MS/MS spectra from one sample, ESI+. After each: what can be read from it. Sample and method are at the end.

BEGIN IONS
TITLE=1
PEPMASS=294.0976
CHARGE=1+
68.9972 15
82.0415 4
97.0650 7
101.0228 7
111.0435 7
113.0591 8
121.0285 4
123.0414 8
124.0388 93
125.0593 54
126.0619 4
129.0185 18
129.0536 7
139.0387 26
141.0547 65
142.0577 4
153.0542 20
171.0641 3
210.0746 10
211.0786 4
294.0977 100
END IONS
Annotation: Formula C14H15NO6 ([M+H]+), rings plus double bonds: 8. No structure assigned. tR 23 s.
Peak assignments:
  m/z 294.0977 C14H16NO6+ precursor
  m/z 153.0542 C8H9O3+
  m/z 141.0547 C7H9O3+
  m/z 139.0387 C7H7O3+
  m/z 129.0185 C5H5O4+
  m/z 125.0593 C7H9O2+
  m/z 124.0388 C6H6NO2+
  m/z 121.0285 C7H5O2+
  m/z 113.0591 C6H9O2+
  m/z 111.0435 C6H7O2+
  m/z 101.0228 C4H5O3+
  m/z 97.0650 C6H9O+
  m/z 68.9972 C3HO2+

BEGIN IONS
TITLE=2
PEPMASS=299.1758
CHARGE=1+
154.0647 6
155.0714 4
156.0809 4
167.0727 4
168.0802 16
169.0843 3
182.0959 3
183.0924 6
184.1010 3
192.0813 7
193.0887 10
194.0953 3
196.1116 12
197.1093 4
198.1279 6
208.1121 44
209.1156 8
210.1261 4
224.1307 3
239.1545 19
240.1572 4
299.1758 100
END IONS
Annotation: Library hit: Roquefortine A; C18H22N2O2; [M+H]+; CC(=O)OC1C(C)CN(C)C2Cc3c[nH]c4cccc(c34)C12. A positional isomer or stereoisomer could give the same spectrum. tR 165 s.
Peak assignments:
  m/z 299.1758 C18H23N2O2+ precursor
  m/z 239.1545 C16H19N2+ (piece *C1C(C)CN(C)C2Cc3c[nH]c4cccc(c34)C12)
  m/z 208.1121 C15H14N+ loss of C3H9NO2
  m/z 198.1279 C14H16N+
  m/z 196.1116 C14H14N+
  m/z 193.0887 C14H11N+•
  m/z 183.0924 C12H11N2+
  m/z 182.0959 C13H12N+
  m/z 168.0802 C12H10N+
  m/z 156.0809 C11H10N+
  m/z 154.0647 C11H8N+

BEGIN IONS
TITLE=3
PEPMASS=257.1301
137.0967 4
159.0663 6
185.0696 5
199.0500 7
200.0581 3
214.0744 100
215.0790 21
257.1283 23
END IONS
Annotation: Unknown. tR 171 s.

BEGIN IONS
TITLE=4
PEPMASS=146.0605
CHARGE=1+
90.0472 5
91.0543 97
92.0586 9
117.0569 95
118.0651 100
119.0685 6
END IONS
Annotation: Ion formula C9H8NO+; adduct and structure open. tR 174 s.
Peak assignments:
  m/z 118.0651 C8H8N+ loss of CO
  m/z 117.0569 C8H7N+•
  m/z 91.0543 C7H7+ loss of C2HNO

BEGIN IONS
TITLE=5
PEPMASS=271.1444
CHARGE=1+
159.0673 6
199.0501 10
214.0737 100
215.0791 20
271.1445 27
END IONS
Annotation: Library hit: Quinolactacin A; C16H18N2O2; [M+H]+; CCC(C)C1NC(=O)c2c1n(C)c1ccccc1c2=O. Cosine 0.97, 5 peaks. tR 185 s.
Peak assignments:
  m/z 271.1445 C16H19N2O2+ precursor
  m/z 214.0737 C12H10N2O2+•
  m/z 199.0501 C11H7N2O2+ loss of C5H12

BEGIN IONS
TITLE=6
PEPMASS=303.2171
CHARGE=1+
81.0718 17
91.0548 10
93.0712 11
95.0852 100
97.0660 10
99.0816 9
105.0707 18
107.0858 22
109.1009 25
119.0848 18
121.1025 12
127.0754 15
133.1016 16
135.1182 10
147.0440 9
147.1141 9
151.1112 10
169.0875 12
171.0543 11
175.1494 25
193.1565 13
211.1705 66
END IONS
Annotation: Ion formula C16H31O5+; adduct and structure open. tR 197 s.
Peak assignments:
  m/z 151.1112 C10H15O+
  m/z 133.1016 C10H13+
  m/z 127.0754 C7H11O2+
  m/z 119.0848 C9H11+
  m/z 109.1009 C8H13+
  m/z 107.0858 C8H11+
  m/z 105.0707 C8H9+
  m/z 95.0852 C7H11+
  m/z 91.0548 C7H7+

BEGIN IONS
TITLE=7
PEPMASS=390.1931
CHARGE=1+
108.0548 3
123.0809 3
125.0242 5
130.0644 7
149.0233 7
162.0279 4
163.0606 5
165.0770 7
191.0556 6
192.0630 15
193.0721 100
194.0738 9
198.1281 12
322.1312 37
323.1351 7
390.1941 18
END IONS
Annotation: [M+H]+ of Roquefortine C (C22H23N5O2); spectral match. C=CC(C)(C)C12CC3C(O)=NC(=Cc4cnc[nH]4)C(=O)N3C1Nc1ccccc12. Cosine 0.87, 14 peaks. tR 212 s.
Peak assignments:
  m/z 390.1941 C22H24N5O2+ precursor
  m/z 198.1281 C14H16N+
  m/z 193.0721 C8H9N4O2+
  m/z 191.0556 C8H7N4O2+
  m/z 165.0770 C7H9N4O+
  m/z 163.0606 C7H7N4O+
  m/z 130.0644 C9H8N+
  m/z 108.0548 C5H6N3+

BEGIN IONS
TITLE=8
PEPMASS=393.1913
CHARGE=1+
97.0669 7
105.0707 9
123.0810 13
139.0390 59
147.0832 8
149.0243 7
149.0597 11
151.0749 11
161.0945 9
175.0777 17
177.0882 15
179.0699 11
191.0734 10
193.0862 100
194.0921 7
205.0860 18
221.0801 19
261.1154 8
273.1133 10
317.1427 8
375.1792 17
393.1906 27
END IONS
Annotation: Ion formula C21H29O7+; adduct and structure open. tR 217 s.
Peak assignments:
  m/z 393.1906 C21H29O7+ precursor
  m/z 375.1792 C21H27O6+ loss of H2O
  m/z 221.0801 C12H13O4+
  m/z 205.0860 C12H13O3+
  m/z 193.0862 C11H13O3+
  m/z 179.0699 C10H11O3+
  m/z 151.0749 C9H11O2+
  m/z 149.0597 C9H9O2+
  m/z 149.0243 C8H5O3+
  m/z 139.0390 C7H7O3+
  m/z 123.0810 C8H11O+
  m/z 105.0707 C8H9+

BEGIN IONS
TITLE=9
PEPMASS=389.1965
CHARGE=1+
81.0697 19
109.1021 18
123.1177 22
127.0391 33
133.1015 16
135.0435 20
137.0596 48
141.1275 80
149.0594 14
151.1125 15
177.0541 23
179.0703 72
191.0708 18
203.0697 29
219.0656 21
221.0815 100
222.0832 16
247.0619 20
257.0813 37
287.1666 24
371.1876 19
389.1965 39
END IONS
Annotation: Ion formula C22H29O6+; adduct and structure open. tR 220 s.
Peak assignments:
  m/z 389.1965 C22H29O6+ precursor
  m/z 257.0813 C15H13O4+
  m/z 221.0815 C12H13O4+
  m/z 219.0656 C12H11O4+
  m/z 203.0697 C12H11O3+
  m/z 191.0708 C11H11O3+
  m/z 179.0703 C10H11O3+
  m/z 177.0541 C10H9O3+
  m/z 151.1125 C10H15O+
  m/z 149.0594 C9H9O2+
  m/z 141.1275 C9H17O+
  m/z 135.0435 C8H7O2+
  m/z 133.1015 C10H13+
  m/z 127.0391 C6H7O3+
  m/z 123.1177 C9H15+
  m/z 109.1021 C8H13+
  m/z 81.0697 C6H9+

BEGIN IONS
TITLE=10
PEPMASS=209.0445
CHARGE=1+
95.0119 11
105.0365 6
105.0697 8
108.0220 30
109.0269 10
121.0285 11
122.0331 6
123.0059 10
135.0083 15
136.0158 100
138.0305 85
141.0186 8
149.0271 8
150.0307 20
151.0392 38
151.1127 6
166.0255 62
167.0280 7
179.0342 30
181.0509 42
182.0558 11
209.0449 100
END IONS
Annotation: Ion formula C10H9O5+; adduct and structure open. tR 225 s.
Ranked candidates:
  5,6-dimethoxy-1-benzofuran-4,7-dione, COC1=C(OC)C(=O)c2occc2C1=O as [M+H]+, p=10%
  COC(=O)c1cc(O)cc(OC)c1C(=O)O as [M+H-H2O]+ (in silico), p=9%
  4,6-dimethoxy-1-benzofuran-2,3-dione, COc1cc(OC)c2c(c1)OC(=O)C2=O as [M+H]+, p=6%
  none of these, p=75%
Peak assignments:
  m/z 209.0449 C10H9O5+ precursor
  m/z 179.0342 C9H7O4+ loss of CH2O
  m/z 166.0255 C8H6O4+•
  m/z 151.0392 C8H7O3+ loss of C2H2O2
  m/z 150.0307 C8H6O3+•
  m/z 141.0186 C6H5O4+ loss of C4H4O
  m/z 138.0305 C7H6O3+•
  m/z 136.0158 C7H4O3+•
  m/z 121.0285 C7H5O2+ loss of C3H4O3
  m/z 95.0119 C5H3O2+

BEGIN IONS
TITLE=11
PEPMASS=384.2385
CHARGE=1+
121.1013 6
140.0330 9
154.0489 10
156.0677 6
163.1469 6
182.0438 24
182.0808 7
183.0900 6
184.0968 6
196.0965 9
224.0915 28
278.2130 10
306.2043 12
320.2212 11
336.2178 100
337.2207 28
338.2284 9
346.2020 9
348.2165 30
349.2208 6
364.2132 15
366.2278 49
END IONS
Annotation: Ion formula C20H34NO6+; adduct and structure open. tR 226 s.
Peak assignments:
  m/z 366.2278 C20H32NO5+ loss of H2O
  m/z 348.2165 C20H30NO4+ loss of 2 H2O
  m/z 336.2178 C19H30NO4+ loss of CH4O2
  m/z 320.2212 C19H30NO3+ loss of CH2O2 + H2O
  m/z 224.0915 C11H14NO4+
  m/z 196.0965 C10H14NO3+
  m/z 184.0968 C9H14NO3+
  m/z 182.0808 C9H12NO3+
  m/z 121.1013 C9H13+

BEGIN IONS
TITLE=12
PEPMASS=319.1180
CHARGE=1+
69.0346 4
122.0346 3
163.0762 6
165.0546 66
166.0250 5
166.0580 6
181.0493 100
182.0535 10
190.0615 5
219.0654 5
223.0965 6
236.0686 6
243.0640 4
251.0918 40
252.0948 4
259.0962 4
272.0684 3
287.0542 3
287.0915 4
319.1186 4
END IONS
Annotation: Dechlorogriseofulvin, C17H18O6, [M+H]+, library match (level 2). SMILES COC1=CC(=O)CC(C)C12Oc1cc(OC)cc(OC)c1C2=O Stereochemistry is not determined. tR 227 s.
Peak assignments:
  m/z 319.1186 C17H19O6+ precursor
  m/z 287.0915 C16H15O5+ loss of CH4O
  m/z 259.0962 C15H15O4+ loss of C2H4O2
  m/z 251.0918 C13H15O5+ loss of C4H4O
  m/z 223.0965 C12H15O4+ loss of C5H4O2
  m/z 219.0654 C12H11O4+
  m/z 181.0493 C9H9O4+
  m/z 165.0546 C9H9O3+
  m/z 163.0762 C10H11O2+

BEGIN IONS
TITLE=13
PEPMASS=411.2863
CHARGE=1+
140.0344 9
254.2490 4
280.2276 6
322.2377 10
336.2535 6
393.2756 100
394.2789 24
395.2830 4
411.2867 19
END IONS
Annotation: Ion formula C22H39N2O5+; adduct and structure open. tR 235 s.
Peak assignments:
  m/z 411.2867 C22H39N2O5+ precursor
  m/z 393.2756 C22H37N2O4+ loss of H2O
  m/z 336.2535 C20H34NO3+ loss of C2H5NO2
  m/z 322.2377 C19H32NO3+ loss of C3H7NO2
  m/z 280.2276 C17H30NO2+
  m/z 140.0344 C6H6NO3+

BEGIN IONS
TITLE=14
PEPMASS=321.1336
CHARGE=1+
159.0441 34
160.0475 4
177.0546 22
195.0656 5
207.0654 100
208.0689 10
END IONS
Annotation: Level 2: mycophenolic acid | C17H20O6 | [M+H]+ | C(CC(C)=CCc1c(O)c2c(c(C)c1OC)COC2=O)C(=O)O. tR 238 s.
Peak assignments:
  m/z 207.0654 C11H11O4+ (piece *Cc1c(O)c2c(c(C)c1OC)COC2=O)
  m/z 195.0656 C10H11O4+ (piece *c1c(O)c2c(c(C)c1OC)COC2=O)
  m/z 177.0546 C10H9O3+
  m/z 159.0441 C10H7O2+

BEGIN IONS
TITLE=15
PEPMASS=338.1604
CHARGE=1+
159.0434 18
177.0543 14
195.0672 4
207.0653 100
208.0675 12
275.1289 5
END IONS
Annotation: [M+NH4]+ of mycophenolic acid (C17H20O6); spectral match. Cc1c2c(c(O)c(CC=C(C)CCC(=O)O)c1OC)C(=O)OC2. tR 239 s.
Peak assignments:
  m/z 207.0653 C11H11O4+ (piece *Cc1c(O)c2c(c(C)c1OC)COC2=O)
  m/z 177.0543 C10H9O3+
  m/z 159.0434 C10H7O2+

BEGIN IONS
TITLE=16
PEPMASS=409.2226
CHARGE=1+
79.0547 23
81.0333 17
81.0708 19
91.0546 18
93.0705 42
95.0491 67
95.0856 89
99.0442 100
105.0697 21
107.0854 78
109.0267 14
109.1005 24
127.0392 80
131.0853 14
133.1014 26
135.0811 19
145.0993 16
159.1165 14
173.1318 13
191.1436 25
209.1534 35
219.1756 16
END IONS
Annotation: Ion C22H33O7+, likely [M+H]+ of C22H32O7; structure open. tR 244 s.
Peak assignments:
  m/z 209.1534 C13H21O2+
  m/z 191.1436 C13H19O+
  m/z 173.1318 C13H17+
  m/z 159.1165 C12H15+
  m/z 135.0811 C9H11O+
  m/z 133.1014 C10H13+
  m/z 131.0853 C10H11+
  m/z 127.0392 C6H7O3+
  m/z 109.1005 C8H13+
  m/z 107.0854 C8H11+
  m/z 105.0697 C8H9+
  m/z 99.0442 C5H7O2+
  m/z 95.0856 C7H11+
  m/z 95.0491 C6H7O+
  m/z 93.0705 C7H9+
  m/z 91.0546 C7H7+
  m/z 81.0708 C6H9+
  m/z 81.0333 C5H5O+
  m/z 79.0547 C6H7+

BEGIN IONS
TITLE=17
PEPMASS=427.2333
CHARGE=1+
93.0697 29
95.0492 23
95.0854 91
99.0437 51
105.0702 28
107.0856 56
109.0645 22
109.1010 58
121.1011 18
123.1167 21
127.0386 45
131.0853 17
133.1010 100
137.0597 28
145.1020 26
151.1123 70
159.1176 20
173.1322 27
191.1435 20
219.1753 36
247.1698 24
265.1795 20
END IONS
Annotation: Ion C22H35O8+, likely [M+H]+ of C22H34O8; structure open. tR 245 s.
Peak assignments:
  m/z 265.1795 C16H25O3+
  m/z 247.1698 C16H23O2+
  m/z 219.1753 C15H23O+
  m/z 191.1435 C13H19O+
  m/z 173.1322 C13H17+
  m/z 159.1176 C12H15+
  m/z 151.1123 C10H15O+
  m/z 145.1020 C11H13+
  m/z 133.1010 C10H13+
  m/z 131.0853 C10H11+
  m/z 127.0386 C6H7O3+
  m/z 123.1167 C9H15+
  m/z 121.1011 C9H13+
  m/z 109.1010 C8H13+
  m/z 109.0645 C7H9O+
  m/z 107.0856 C8H11+
  m/z 105.0702 C8H9+
  m/z 99.0437 C5H7O2+
  m/z 95.0854 C7H11+
  m/z 95.0492 C6H7O+
  m/z 93.0697 C7H9+

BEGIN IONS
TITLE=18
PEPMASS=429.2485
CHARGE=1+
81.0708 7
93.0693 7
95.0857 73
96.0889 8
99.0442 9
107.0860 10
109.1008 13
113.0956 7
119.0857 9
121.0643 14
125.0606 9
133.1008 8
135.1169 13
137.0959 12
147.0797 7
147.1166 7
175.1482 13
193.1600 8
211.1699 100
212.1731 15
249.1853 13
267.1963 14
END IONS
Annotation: Ion formula C22H37O8+; adduct and structure open. tR 246 s.
Peak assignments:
  m/z 267.1963 C16H27O3+
  m/z 249.1853 C16H25O2+
  m/z 211.1699 C13H23O2+
  m/z 175.1482 C13H19+
  m/z 147.1166 C11H15+
  m/z 147.0797 C10H11O+
  m/z 137.0959 C9H13O+
  m/z 135.1169 C10H15+
  m/z 133.1008 C10H13+
  m/z 125.0606 C7H9O2+
  m/z 121.0643 C8H9O+
  m/z 119.0857 C9H11+
  m/z 113.0956 C7H13O+
  m/z 109.1008 C8H13+
  m/z 107.0860 C8H11+
  m/z 99.0442 C5H7O2+
  m/z 95.0857 C7H11+
  m/z 93.0693 C7H9+
  m/z 81.0708 C6H9+

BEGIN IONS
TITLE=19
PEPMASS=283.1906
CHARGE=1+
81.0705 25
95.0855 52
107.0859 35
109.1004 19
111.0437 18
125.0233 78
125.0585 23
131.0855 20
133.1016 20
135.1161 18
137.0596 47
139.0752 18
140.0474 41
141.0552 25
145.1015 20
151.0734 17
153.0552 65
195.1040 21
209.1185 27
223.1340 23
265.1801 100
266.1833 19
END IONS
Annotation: Ion C16H27O4+, likely [M+H]+ of C16H26O4; structure open. tR 246 s.
Ranked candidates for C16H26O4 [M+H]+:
  Cc1c(O)cc(CCCCCCCCCCO)oc1=O (in silico), p=10%
  Cc1c(O)cc(CCCCCCCCC(C)O)oc1=O (in silico), p=6%
  COc1cc(CCCCCCCCCCO)oc(=O)c1 (in silico), p=3%
  none of these, p=81%
Peak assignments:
  m/z 265.1801 C16H25O3+ loss of H2O
  m/z 153.0552 C8H9O3+
  m/z 145.1015 C11H13+
  m/z 141.0552 C7H9O3+
  m/z 140.0474 C7H8O3+•
  m/z 139.0752 C8H11O2+
  m/z 135.1161 C10H15+
  m/z 133.1016 C10H13+
  m/z 131.0855 C10H11+
  m/z 125.0233 C6H5O3+
  m/z 111.0437 C6H7O2+
  m/z 109.1004 C8H13+
  m/z 107.0859 C8H11+
  m/z 95.0855 C7H11+
  m/z 81.0705 C6H9+

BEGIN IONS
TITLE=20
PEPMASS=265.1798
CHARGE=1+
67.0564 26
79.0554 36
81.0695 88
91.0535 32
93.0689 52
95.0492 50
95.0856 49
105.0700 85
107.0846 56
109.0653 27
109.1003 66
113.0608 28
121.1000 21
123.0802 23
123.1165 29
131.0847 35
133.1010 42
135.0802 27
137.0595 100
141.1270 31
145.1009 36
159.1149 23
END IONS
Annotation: Ion formula C16H25O3+; adduct and structure open. tR 247 s.
Peak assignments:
  m/z 145.1009 C11H13+
  m/z 141.1270 C9H17O+
  m/z 135.0802 C9H11O+
  m/z 133.1010 C10H13+
  m/z 131.0847 C10H11+
  m/z 123.1165 C9H15+
  m/z 123.0802 C8H11O+
  m/z 109.1003 C8H13+
  m/z 109.0653 C7H9O+
  m/z 107.0846 C8H11+
  m/z 105.0700 C8H9+
  m/z 95.0856 C7H11+
  m/z 95.0492 C6H7O+
  m/z 93.0689 C7H9+
  m/z 91.0535 C7H7+
  m/z 81.0695 C6H9+

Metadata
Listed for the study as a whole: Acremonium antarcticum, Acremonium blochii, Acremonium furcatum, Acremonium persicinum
Acquired on: impact HD
Preparation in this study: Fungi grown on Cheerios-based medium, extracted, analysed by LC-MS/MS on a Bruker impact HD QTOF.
Method: LC-MS/MS, Bruker impact HD
Medium: Cheerios-based medium
Study: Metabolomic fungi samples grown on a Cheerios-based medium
